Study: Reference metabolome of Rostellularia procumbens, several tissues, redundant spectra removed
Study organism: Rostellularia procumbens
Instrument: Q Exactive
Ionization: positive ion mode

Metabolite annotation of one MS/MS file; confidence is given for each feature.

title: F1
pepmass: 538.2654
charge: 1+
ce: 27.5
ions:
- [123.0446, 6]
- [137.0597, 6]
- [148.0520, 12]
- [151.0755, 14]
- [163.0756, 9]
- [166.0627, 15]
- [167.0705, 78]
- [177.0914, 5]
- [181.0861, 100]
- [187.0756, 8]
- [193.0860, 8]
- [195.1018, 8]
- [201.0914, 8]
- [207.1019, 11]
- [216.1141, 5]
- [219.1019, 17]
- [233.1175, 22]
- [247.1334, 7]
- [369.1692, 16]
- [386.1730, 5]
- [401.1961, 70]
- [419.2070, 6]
C27H40NO10+; most likely C27H36O10 as [M+NH4]+. No structure assigned. Class: Dibenzylbutane lignans. (p = 1.00).
Peak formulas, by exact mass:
- 123.0446 C7H7O2+
- 137.0597 C8H9O2+
- 148.0520 C9H8O2+•
- 151.0755 C9H11O2+
- 163.0756 C10H11O2+
- 166.0627 C9H10O3+•
- 167.0705 C9H11O3+
- 177.0914 C11H13O2+
- 181.0861 C10H13O3+
- 187.0756 C12H11O2+
- 193.0860 C11H13O3+
- 195.1018 C11H15O3+
- 201.0914 C13H13O2+
- 207.1019 C12H15O3+
- 219.1019 C13H15O3+
- 233.1175 C14H17O3+
- 247.1334 C15H19O3+
- 401.1961 C23H29O6+
- 419.2070 C23H31O7+

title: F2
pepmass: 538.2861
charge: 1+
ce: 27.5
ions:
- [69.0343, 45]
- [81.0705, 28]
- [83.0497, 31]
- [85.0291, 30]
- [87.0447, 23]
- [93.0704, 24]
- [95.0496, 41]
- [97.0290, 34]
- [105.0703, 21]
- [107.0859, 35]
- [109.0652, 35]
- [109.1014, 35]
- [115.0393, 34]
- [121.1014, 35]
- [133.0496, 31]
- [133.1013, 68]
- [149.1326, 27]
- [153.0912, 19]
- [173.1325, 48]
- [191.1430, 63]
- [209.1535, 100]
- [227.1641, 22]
C24H44NO12+; most likely C24H40O12 as [M+NH4]+. No structure assigned. (p = 0.95).
Peak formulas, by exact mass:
- 69.0343 C4H5O+
- 81.0705 C6H9+
- 83.0497 C5H7O+
- 85.0291 C4H5O2+
- 87.0447 C4H7O2+
- 93.0704 C7H9+
- 95.0496 C6H7O+
- 97.0290 C5H5O2+
- 105.0703 C8H9+
- 107.0859 C8H11+
- 109.0652 C7H9O+
- 109.1014 C8H13+
- 115.0393 C5H7O3+
- 121.1014 C9H13+
- 133.0496 C5H9O4+
- 133.1013 C10H13+
- 149.1326 C11H17+
- 153.0912 C9H13O2+
- 173.1325 C13H17+
- 191.1430 C13H19O+
- 209.1535 C13H21O2+
- 227.1641 C13H23O3+

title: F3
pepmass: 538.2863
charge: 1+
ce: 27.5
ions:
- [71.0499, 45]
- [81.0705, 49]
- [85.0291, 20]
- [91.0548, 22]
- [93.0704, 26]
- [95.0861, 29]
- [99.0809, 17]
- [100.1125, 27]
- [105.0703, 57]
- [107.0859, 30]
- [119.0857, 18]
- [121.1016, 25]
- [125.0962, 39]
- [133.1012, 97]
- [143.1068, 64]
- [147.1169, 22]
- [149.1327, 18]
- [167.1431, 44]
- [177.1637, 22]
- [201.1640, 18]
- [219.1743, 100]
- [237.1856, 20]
The ion is C24H44NO12+. (p = 0.92).
Peak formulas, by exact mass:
- 71.0499 C4H7O+
- 81.0705 C6H9+
- 85.0291 C4H5O2+
- 91.0548 C7H7+
- 93.0704 C7H9+
- 95.0861 C7H11+
- 99.0809 C6H11O+
- 105.0703 C8H9+
- 107.0859 C8H11+
- 119.0857 C9H11+
- 121.1016 C9H13+
- 125.0962 C8H13O+
- 133.1012 C10H13+
- 143.1068 C8H15O2+
- 147.1169 C11H15+
- 149.1327 C11H17+
- 167.1431 C11H19O+
- 177.1637 C13H21+
- 201.1640 C15H21+
- 219.1743 C15H23O+
- 237.1856 C15H25O2+

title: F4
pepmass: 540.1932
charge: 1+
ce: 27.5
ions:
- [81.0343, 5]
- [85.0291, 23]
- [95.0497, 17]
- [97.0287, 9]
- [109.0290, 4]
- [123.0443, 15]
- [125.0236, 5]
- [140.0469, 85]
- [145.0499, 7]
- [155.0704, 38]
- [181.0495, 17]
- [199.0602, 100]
C21H34NO15+; most likely C21H30O15 as [M+NH4]+. No structure assigned. Class: Tannins. (p = 0.99).
Peak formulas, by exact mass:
- 81.0343 C5H5O+
- 85.0291 C4H5O2+
- 95.0497 C6H7O+
- 97.0287 C5H5O2+
- 109.0290 C6H5O2+
- 123.0443 C7H7O2+
- 125.0236 C6H5O3+
- 140.0469 C7H8O3+•
- 145.0499 C6H9O4+
- 155.0704 C8H11O3+
- 181.0495 C9H9O4+
- 199.0602 C9H11O5+

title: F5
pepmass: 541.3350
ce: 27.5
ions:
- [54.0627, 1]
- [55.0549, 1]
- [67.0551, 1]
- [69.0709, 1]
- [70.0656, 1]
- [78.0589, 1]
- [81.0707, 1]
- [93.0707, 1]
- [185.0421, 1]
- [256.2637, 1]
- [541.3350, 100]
Not annotated.

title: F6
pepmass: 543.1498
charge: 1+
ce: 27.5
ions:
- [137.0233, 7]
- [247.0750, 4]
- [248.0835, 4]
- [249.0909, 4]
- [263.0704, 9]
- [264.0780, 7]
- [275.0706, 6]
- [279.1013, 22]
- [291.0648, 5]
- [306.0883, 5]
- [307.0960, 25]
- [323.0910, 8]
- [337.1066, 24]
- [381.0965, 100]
C27H27O12+; most likely C27H26O12 as [M+H]+. No structure assigned. (p = 0.83).
Peak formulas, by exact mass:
- 137.0233 C7H5O3+
- 247.0750 C17H11O2+
- 249.0909 C17H13O2+
- 263.0704 C17H11O3+
- 275.0706 C18H11O3+
- 279.1013 C18H15O3+
- 291.0648 C18H11O4+
- 307.0960 C19H15O4+
- 323.0910 C19H15O5+
- 337.1066 C20H17O5+
- 381.0965 C21H17O7+

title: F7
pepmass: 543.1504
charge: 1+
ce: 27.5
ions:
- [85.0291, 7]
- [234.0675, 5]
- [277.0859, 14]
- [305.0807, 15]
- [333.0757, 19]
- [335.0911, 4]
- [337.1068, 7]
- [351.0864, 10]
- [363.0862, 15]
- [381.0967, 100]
C27H27O12+; most likely C27H26O12 as [M+H]+. No structure assigned. Class: Lignan glycosides. (p = 0.96).
Peak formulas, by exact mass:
- 85.0291 C4H5O2+
- 277.0859 C18H13O3+
- 305.0807 C19H13O4+
- 333.0757 C20H13O5+
- 335.0911 C20H15O5+
- 337.1068 C20H17O5+
- 351.0864 C20H15O6+
- 363.0862 C21H15O6+
- 381.0967 C21H17O7+
Possible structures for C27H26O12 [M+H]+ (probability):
- Cleistanthin B, COc1cc2c(OC3OC(CO)C(O)C(O)C3O)c3c(c(-c4ccc5c(c4)OCO5)c2cc1OC)C(=O)OC3 (0.30)
- none of these (0.70)

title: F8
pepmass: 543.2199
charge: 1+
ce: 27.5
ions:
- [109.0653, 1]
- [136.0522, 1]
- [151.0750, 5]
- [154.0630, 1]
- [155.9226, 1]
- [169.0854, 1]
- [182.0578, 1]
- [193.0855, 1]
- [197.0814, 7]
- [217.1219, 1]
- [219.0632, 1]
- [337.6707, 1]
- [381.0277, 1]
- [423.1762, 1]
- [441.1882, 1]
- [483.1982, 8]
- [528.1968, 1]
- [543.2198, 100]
C27H36NaO10+; most likely C27H36O10 as [M+Na]+. No structure assigned. Class: Dibenzylbutane lignans. (p = 0.98).
Peak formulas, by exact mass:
- 109.0653 C7H9O+
- 151.0750 C9H11O2+
- 154.0630 C8H10O3+•
- 169.0854 C9H13O3+
- 182.0578 C9H10O4+•
- 193.0855 C11H13O3+
- 197.0814 C10H13O4+
- 217.1219 C14H17O2+
- 219.0632 C10H12NaO4+
- 441.1882 C23H30NaO7+
- 483.1982 C25H32NaO8+ (C2H4O2 lost)
- 528.1968 C26H33NaO10+•
- 543.2198 C27H36NaO10+ (precursor)
Possible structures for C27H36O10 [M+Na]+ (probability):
- COc1ccc(CC(COC(C)=O)C(COC(C)=O)Cc2cc(OC)c(OC)c(OC)c2O)cc1OC (in silico) (0.24)
- none of these (0.76)

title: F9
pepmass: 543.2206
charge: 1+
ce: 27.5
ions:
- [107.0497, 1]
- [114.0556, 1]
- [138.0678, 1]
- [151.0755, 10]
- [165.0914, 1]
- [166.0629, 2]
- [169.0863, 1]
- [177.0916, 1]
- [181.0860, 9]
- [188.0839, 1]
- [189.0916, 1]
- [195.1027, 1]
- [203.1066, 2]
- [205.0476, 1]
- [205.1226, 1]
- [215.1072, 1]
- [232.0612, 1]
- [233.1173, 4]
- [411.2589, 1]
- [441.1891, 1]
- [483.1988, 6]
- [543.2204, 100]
C27H36NaO10+; most likely C27H36O10 as [M+Na]+. No structure assigned. (p = 0.95).
Peak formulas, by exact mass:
- 107.0497 C7H7O+
- 151.0755 C9H11O2+
- 165.0914 C10H13O2+
- 166.0629 C9H10O3+•
- 169.0863 C9H13O3+
- 177.0916 C11H13O2+
- 181.0860 C10H13O3+
- 188.0839 C12H12O2+•
- 189.0916 C12H13O2+
- 195.1027 C11H15O3+
- 203.1066 C13H15O2+
- 205.0476 C9H10NaO4+
- 205.1226 C13H17O2+
- 215.1072 C14H15O2+
- 233.1173 C14H17O3+
- 441.1891 C23H30NaO7+
- 483.1988 C25H32NaO8+ (C2H4O2 lost)
- 543.2204 C27H36NaO10+ (precursor)

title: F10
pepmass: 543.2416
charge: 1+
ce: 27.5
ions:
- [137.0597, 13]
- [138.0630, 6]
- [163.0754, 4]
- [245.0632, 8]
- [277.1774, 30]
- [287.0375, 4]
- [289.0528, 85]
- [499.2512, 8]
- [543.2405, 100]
C24H40NaO12+; most likely C24H40O12 as [M+Na]+. No structure assigned. (p = 0.95).
Peak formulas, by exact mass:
- 137.0597 C8H9O2+
- 163.0754 C10H11O2+
- 245.0632 C8H14NaO7+
- 277.1774 C15H26NaO3+
- 287.0375 C9H12NaO9+
- 289.0528 C9H14NaO9+
- 499.2512 C23H40NaO10+ (CO2 lost)
- 543.2405 C24H40NaO12+ (precursor)

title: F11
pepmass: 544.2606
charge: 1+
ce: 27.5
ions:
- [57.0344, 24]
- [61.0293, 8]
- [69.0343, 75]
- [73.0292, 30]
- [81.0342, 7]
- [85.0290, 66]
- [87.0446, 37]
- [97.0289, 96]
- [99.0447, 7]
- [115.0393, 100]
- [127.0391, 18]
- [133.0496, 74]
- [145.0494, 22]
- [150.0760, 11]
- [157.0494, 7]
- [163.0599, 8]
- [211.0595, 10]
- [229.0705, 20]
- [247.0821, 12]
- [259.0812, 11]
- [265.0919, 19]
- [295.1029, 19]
C22H42NO14+; most likely C22H38O14 as [M+NH4]+. No structure assigned. (p = 0.98).
Peak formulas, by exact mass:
- 57.0344 C3H5O+
- 61.0293 C2H5O2+
- 69.0343 C4H5O+
- 73.0292 C3H5O2+
- 81.0342 C5H5O+
- 85.0290 C4H5O2+
- 87.0446 C4H7O2+
- 97.0289 C5H5O2+
- 99.0447 C5H7O2+
- 115.0393 C5H7O3+
- 127.0391 C6H7O3+
- 133.0496 C5H9O4+
- 145.0494 C6H9O4+
- 150.0760 C5H12NO4+
- 157.0494 C7H9O4+
- 163.0599 C6H11O5+
- 211.0595 C10H11O5+
- 229.0705 C10H13O6+
- 247.0821 C10H15O7+
- 259.0812 C11H15O7+
- 265.0919 C10H17O8+
- 295.1029 C11H19O9+

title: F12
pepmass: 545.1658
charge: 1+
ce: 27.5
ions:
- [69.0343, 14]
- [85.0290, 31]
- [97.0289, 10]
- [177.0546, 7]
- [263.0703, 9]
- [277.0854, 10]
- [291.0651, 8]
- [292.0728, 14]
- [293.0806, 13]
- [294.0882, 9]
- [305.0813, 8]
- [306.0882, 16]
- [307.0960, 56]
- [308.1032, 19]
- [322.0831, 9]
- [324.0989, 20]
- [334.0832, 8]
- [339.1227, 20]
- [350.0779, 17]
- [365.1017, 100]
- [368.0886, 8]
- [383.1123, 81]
C27H29O12+; most likely C27H28O12 as [M+H]+. No structure assigned. (p = 0.99).
Peak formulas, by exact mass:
- 69.0343 C4H5O+
- 85.0290 C4H5O2+
- 97.0289 C5H5O2+
- 177.0546 C10H9O3+
- 263.0703 C17H11O3+
- 277.0854 C18H13O3+
- 291.0651 C18H11O4+
- 292.0728 C18H12O4+•
- 293.0806 C18H13O4+
- 305.0813 C19H13O4+
- 306.0882 C19H14O4+•
- 307.0960 C19H15O4+
- 324.0989 C19H16O5+•
- 339.1227 C20H19O5+
- 350.0779 C20H14O6+•
- 365.1017 C21H17O6+
- 383.1123 C21H19O7+

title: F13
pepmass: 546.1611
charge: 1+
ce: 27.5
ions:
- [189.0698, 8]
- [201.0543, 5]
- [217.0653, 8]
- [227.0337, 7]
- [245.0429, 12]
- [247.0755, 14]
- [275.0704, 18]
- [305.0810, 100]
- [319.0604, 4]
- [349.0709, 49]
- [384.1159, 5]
C26H28NO12+; most likely C26H24O12 as [M+NH4]+. No structure assigned. (p = 0.99).
Peak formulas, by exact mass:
- 189.0698 C15H9+
- 201.0543 C12H9O3+
- 217.0653 C16H9O+
- 227.0337 C13H7O4+
- 247.0755 C17H11O2+
- 275.0704 C18H11O3+
- 305.0810 C19H13O4+
- 319.0604 C19H11O5+
- 349.0709 C20H13O6+
Possible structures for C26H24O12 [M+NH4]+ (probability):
- O=C1OCC2=C1C(c1ccc3c(c1)OCO3)c1c(ccc3c1OCO3)C2OC1OC(CO)C(O)C(O)C1O (in silico) (0.13)
- O=C1OCC2=C1C(c1ccc3c(c1)OCO3)c1cc3c(cc1C2OC1OC(CO)C(O)C(O)C1O)OCO3 (in silico) (0.03)
- none of these (0.84)

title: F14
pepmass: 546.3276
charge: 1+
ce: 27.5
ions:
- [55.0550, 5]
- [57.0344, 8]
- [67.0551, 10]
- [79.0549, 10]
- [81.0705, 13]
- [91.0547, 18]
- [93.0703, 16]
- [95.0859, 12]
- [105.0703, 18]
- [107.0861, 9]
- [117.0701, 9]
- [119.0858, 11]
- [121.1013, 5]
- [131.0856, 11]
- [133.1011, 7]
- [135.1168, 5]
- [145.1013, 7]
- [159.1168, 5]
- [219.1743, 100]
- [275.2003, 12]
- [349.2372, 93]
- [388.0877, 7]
C27H48NO10+; most likely C27H44O10 as [M+NH4]+. No structure assigned. Class: Fatty Acyls. (p = 0.95).
Peak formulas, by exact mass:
- 55.0550 C4H7+
- 57.0344 C3H5O+
- 67.0551 C5H7+
- 79.0549 C6H7+
- 81.0705 C6H9+
- 91.0547 C7H7+
- 93.0703 C7H9+
- 95.0859 C7H11+
- 105.0703 C8H9+
- 107.0861 C8H11+
- 117.0701 C9H9+
- 119.0858 C9H11+
- 121.1013 C9H13+
- 131.0856 C10H11+
- 133.1011 C10H13+
- 135.1168 C10H15+
- 145.1013 C11H13+
- 159.1168 C12H15+
- 219.1743 C15H23O+
- 275.2003 C18H27O2+
- 349.2372 C21H33O4+

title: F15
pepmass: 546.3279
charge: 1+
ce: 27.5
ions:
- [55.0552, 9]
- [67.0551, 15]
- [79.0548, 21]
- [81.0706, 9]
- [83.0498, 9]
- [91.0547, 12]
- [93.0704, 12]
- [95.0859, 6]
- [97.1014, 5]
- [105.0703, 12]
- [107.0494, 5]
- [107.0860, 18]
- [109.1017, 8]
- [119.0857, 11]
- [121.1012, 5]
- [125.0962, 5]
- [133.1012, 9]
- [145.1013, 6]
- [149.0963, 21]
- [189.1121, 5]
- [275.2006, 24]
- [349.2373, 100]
C27H48NO10+; most likely C27H44O10 as [M+NH4]+. No structure assigned. Class: Fatty Acyls. (p = 0.98).
Peak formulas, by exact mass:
- 55.0552 C4H7+
- 67.0551 C5H7+
- 79.0548 C6H7+
- 81.0706 C6H9+
- 83.0498 C5H7O+
- 91.0547 C7H7+
- 93.0704 C7H9+
- 95.0859 C7H11+
- 97.1014 C7H13+
- 105.0703 C8H9+
- 107.0494 C7H7O+
- 107.0860 C8H11+
- 109.1017 C8H13+
- 119.0857 C9H11+
- 121.1012 C9H13+
- 125.0962 C8H13O+
- 133.1012 C10H13+
- 145.1013 C11H13+
- 149.0963 C10H13O+
- 189.1121 C9H17O4+
- 275.2006 C18H27O2+
- 349.2373 C21H33O4+

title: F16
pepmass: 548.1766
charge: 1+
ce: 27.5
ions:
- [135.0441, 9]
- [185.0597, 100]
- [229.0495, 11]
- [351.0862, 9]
Ion formula probably C26H30NO12+. (p = 0.85).
Peak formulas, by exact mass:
- 135.0441 C8H7O2+
- 185.0597 C12H9O2+
- 229.0495 C13H9O4+
- 351.0862 C20H15O6+

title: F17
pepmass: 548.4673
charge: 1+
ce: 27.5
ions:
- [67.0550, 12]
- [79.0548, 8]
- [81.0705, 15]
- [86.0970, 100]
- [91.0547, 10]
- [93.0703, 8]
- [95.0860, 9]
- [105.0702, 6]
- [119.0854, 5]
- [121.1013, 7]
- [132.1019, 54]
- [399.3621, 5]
C34H62NO4+; most likely C34H61NO4 as [M+H]+. No structure assigned. (p = 0.90).
Peak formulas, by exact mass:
- 67.0550 C5H7+
- 79.0548 C6H7+
- 81.0705 C6H9+
- 86.0970 C5H12N+
- 91.0547 C7H7+
- 93.0703 C7H9+
- 95.0860 C7H11+
- 105.0702 C8H9+
- 119.0854 C9H11+
- 121.1013 C9H13+
- 132.1019 C6H14NO2+
- 399.3621 C28H47O+

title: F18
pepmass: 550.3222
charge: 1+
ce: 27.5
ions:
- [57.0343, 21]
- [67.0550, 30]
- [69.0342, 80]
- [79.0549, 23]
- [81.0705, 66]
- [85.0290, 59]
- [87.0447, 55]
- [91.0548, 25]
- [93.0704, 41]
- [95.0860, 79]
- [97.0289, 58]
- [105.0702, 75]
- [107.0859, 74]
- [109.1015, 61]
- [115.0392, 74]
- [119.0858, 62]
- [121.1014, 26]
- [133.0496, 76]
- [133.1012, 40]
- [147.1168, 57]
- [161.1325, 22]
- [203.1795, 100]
C26H48NO11+; most likely C26H44O11 as [M+NH4]+. No structure assigned. (p = 0.98).
Peak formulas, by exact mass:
- 57.0343 C3H5O+
- 67.0550 C5H7+
- 69.0342 C4H5O+
- 79.0549 C6H7+
- 81.0705 C6H9+
- 85.0290 C4H5O2+
- 87.0447 C4H7O2+
- 91.0548 C7H7+
- 93.0704 C7H9+
- 95.0860 C7H11+
- 97.0289 C5H5O2+
- 105.0702 C8H9+
- 107.0859 C8H11+
- 109.1015 C8H13+
- 115.0392 C5H7O3+
- 119.0858 C9H11+
- 121.1014 C9H13+
- 133.0496 C5H9O4+
- 133.1012 C10H13+
- 147.1168 C11H15+
- 161.1325 C12H17+
- 203.1795 C15H23+

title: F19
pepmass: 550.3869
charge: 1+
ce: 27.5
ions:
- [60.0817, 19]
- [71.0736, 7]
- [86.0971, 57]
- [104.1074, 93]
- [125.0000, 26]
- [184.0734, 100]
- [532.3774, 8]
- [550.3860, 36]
lysophosphatidylcholine; LPC 20:1; C28H56NO7P; [M+H]+. The chain is known only by its carbons and double bonds.
Peak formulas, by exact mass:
- 60.0817 C3H10N+
- 86.0971 C5H12N+
- 104.1074 C5H14NO+
- 125.0000 C2H6O4P+
- 184.0734 C5H15NO4P+
- 532.3774 C28H55NO6P+ (H2O lost)
- 550.3860 C28H57NO7P+ (precursor)

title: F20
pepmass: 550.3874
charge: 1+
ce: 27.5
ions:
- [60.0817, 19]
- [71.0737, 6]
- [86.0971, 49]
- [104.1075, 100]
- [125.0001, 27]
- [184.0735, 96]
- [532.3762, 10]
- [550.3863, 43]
Fragments are those of a lysophosphatidylcholine. Mass fits LPC 20:1, C28H56NO7P, as [M+H]+.
Peak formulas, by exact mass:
- 60.0817 C3H10N+
- 86.0971 C5H12N+
- 104.1075 C5H14NO+
- 125.0001 C2H6O4P+
- 184.0735 C5H15NO4P+
- 532.3762 C28H55NO6P+ (H2O lost)
- 550.3863 C28H57NO7P+ (precursor)

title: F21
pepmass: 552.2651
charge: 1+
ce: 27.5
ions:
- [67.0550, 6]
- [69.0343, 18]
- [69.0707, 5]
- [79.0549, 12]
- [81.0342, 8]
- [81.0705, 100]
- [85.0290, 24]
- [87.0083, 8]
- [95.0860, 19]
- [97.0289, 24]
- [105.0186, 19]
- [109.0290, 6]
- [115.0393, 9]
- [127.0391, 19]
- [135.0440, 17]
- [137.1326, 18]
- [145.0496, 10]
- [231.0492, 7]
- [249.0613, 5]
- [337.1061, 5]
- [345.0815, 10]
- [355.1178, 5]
C24H42NO13+; most likely C24H38O13 as [M+NH4]+. No structure assigned. (p = 0.97).
Peak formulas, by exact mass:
- 67.0550 C5H7+
- 69.0343 C4H5O+
- 69.0707 C5H9+
- 79.0549 C6H7+
- 81.0342 C5H5O+
- 81.0705 C6H9+
- 85.0290 C4H5O2+
- 87.0083 C3H3O3+
- 95.0860 C7H11+
- 97.0289 C5H5O2+
- 105.0186 C3H5O4+
- 109.0290 C6H5O2+
- 115.0393 C5H7O3+
- 127.0391 C6H7O3+
- 135.0440 C8H7O2+
- 137.1326 C10H17+
- 145.0496 C6H9O4+
- 249.0613 C9H13O8+

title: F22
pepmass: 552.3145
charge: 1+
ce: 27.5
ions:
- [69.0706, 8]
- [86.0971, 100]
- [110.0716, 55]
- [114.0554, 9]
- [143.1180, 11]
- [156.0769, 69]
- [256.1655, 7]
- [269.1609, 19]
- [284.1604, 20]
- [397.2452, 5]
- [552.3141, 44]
C25H42N7O7+; most likely C25H41N7O7 as [M+H]+. No structure assigned. Class: Polypeptides. (p = 0.99).
Peak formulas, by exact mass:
- 69.0706 C5H9+
- 86.0971 C5H12N+
- 110.0716 C5H8N3+
- 114.0554 C5H8NO2+
- 143.1180 C7H15N2O+
- 156.0769 C6H10N3O2+
- 256.1655 C12H22N3O3+
- 269.1609 C12H21N4O3+
- 284.1604 C13H22N3O4+
- 397.2452 C19H33N4O5+
- 552.3141 C25H42N7O7+ (precursor)

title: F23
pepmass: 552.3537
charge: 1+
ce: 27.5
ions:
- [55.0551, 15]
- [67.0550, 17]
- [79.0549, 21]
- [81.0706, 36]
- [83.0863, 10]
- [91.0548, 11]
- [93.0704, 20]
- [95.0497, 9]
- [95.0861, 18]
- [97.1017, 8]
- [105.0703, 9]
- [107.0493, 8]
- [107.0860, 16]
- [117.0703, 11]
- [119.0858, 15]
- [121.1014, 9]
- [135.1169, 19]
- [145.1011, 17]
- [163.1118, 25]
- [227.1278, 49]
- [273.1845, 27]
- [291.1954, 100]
C30H50NO8+; most likely C30H46O8 as [M+NH4]+. No structure assigned. (p = 0.95).
Peak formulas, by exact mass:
- 55.0551 C4H7+
- 67.0550 C5H7+
- 79.0549 C6H7+
- 81.0706 C6H9+
- 83.0863 C6H11+
- 91.0548 C7H7+
- 93.0704 C7H9+
- 95.0497 C6H7O+
- 95.0861 C7H11+
- 97.1017 C7H13+
- 105.0703 C8H9+
- 107.0493 C7H7O+
- 107.0860 C8H11+
- 117.0703 C9H9+
- 119.0858 C9H11+
- 121.1014 C9H13+
- 135.1169 C10H15+
- 145.1011 C11H13+
- 163.1118 C11H15O+
- 227.1278 C12H19O4+
- 273.1845 C18H25O2+
- 291.1954 C18H27O3+

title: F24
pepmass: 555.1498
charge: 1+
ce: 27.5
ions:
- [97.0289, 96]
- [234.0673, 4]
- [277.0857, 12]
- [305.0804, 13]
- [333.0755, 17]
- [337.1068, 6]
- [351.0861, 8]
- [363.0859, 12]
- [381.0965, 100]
C28H27O12+; most likely C28H26O12 as [M+H]+. No structure assigned. (p = 0.99).
Peak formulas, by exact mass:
- 97.0289 C5H5O2+
- 277.0857 C18H13O3+
- 305.0804 C19H13O4+
- 333.0755 C20H13O5+
- 337.1068 C20H17O5+
- 351.0861 C20H15O6+
- 363.0859 C21H15O6+
- 381.0965 C21H17O7+
Possible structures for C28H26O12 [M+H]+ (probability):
- COc1cc2c(OC3OCC(O)(COC(C)=O)C3O)c3c(c(-c4ccc5c(c4)OCO5)c2cc1OC)C(=O)OC3 (0.44)
- none of these (0.56)

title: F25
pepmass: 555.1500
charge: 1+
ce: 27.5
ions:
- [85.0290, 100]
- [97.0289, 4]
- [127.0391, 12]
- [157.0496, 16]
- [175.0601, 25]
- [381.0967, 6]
Precursor ion composition C28H27O12+; no structure assigned.
Peak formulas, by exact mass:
- 85.0290 C4H5O2+
- 97.0289 C5H5O2+
- 127.0391 C6H7O3+
- 157.0496 C7H9O4+
- 175.0601 C7H11O5+
- 381.0967 C21H17O7+
